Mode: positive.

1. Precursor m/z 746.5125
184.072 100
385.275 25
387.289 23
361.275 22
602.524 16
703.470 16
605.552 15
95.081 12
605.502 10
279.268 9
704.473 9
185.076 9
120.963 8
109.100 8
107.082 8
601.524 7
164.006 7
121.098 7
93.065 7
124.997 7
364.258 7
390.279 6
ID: Best ion formula, uncertain: C43H73NO7P+. Class: Glycerophospholipids. Estimated probability 0.66. Elutes at 11.0 min.
Peaks: 109.100: C8H13+; 184.072: C5H15NO4P+; 279.268: C19H35O+; 364.258: C18H39NO4P+; 387.289: C25H39O3+; 602.524: C42H68NO+; 605.502: C38H70O3P+; 703.470: C41H68O7P+ loss of C2H5N

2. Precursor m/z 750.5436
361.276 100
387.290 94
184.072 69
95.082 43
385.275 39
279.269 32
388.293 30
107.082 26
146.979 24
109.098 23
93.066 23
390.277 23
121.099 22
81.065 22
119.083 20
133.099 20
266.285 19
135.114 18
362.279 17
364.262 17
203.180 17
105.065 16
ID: Ion formula C43H77NO7P+; adduct and structure open. Class: Glycerophospholipids. Estimated probability 1.00. Elutes at 11.0 min.
Peaks: 184.072: C5H15NO4P+; 203.180: C15H23+; 266.285: C18H36N+; 279.269: C19H35O+; 385.275: C25H37O3+; 387.290: C25H39O3+

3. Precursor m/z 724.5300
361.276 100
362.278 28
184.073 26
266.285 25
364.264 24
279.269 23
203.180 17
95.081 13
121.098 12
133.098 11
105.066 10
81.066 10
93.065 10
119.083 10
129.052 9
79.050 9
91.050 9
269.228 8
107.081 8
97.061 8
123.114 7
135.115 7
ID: Ion formula C41H75NO7P+; adduct and structure open. Class: Glycerophospholipids. Estimated probability 0.99. Elutes at 11.2 min.
Peaks: 135.115: C10H15+; 184.073: C5H15NO4P+; 203.180: C15H23+; 266.285: C18H36N+; 269.228: C20H29+; 279.269: C19H35O+; 364.264: C25H34NO+

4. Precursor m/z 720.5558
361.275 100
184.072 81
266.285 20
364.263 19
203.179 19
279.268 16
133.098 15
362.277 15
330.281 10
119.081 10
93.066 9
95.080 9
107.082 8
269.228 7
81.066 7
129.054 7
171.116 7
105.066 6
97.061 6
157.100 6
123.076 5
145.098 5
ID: phosphatidylcholine; PC 31:0; C39H78NO8P; [M+H]+. Sum composition; the individual chains are not resolved. Elutes at 11.2 min.
Peaks: 129.054: C6H9O3+; 157.100: C12H13+; 171.116: C13H15+; 184.072: C5H15NO4P+; 203.179: C15H23+; 266.285: C18H36N+; 269.228: C20H29+; 279.268: C19H35O+; 361.275: C23H37O3+

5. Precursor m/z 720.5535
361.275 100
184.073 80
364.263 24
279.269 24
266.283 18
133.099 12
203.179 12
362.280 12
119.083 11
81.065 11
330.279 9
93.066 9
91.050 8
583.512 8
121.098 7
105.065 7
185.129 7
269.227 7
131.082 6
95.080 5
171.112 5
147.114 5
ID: Fragments are those of a phosphatidylcholine. Mass fits PC 31:0, C39H78NO8P, as [M+H]+. Elutes at 11.2 min.
Peaks: 184.073: C5H15NO4P+; 203.179: C15H23+; 266.283: C18H36N+; 269.227: C20H29+; 279.269: C19H35O+; 330.279: C22H36NO+; 361.275: C23H37O3+

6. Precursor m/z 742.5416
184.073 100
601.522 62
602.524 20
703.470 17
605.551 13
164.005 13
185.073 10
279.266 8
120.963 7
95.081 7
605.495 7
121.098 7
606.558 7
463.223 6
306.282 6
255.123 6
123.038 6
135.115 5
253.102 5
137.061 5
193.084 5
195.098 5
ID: Ion formula C41H77NO8P+; adduct and structure open. Class: Glycerophospholipids. Estimated probability 0.99. Elutes at 11.3 min.
Peaks: 135.115: C10H15+; 137.061: C8H9O2+; 184.073: C5H15NO4P+; 193.084: C11H13O3+; 253.102: C20H13+; 255.123: C13H19O5+; 279.266: C19H35O+; 601.522: C39H69O4+; 605.551: C39H73O4+

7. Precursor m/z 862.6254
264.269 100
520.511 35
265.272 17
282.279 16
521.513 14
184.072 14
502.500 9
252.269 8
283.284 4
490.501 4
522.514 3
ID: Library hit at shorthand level: Hex2Cer 18:1;O2/16:0 | C46H87NO13 | [M+H]+. Double-bond positions are not determined. Class: dihexosylceramide. Elutes at 11.4 min.
Peaks: 252.269: C17H34N+; 264.269: C18H34N+; 282.279: C18H36NO+; 490.501: C33H64NO+; 502.500: C34H64NO+; 520.511: C34H66NO2+

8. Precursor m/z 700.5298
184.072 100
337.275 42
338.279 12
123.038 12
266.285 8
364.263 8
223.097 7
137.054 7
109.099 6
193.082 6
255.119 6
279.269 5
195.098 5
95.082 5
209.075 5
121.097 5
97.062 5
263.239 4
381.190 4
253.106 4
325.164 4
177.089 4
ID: Best ion formula, uncertain: C39H75NO7P+. Class: Glycerophospholipids. Estimated probability 0.59. Elutes at 11.5 min.
Peaks: 184.072: C5H15NO4P+; 223.097: C12H15O4+; 266.285: C18H36N+; 279.269: C19H35O+; 337.275: C21H37O3+

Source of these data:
Species: Homo sapiens
MS platform: maXis
Preparation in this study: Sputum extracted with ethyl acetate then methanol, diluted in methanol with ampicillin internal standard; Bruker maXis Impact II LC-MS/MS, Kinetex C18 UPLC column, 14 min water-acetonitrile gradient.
Clinical group: cystic fibrosis
Material: sputum
Extract: ethyl acetate and methanol
Method: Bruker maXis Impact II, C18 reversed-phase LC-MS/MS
Project: Longitudinal CF Sputum Samples
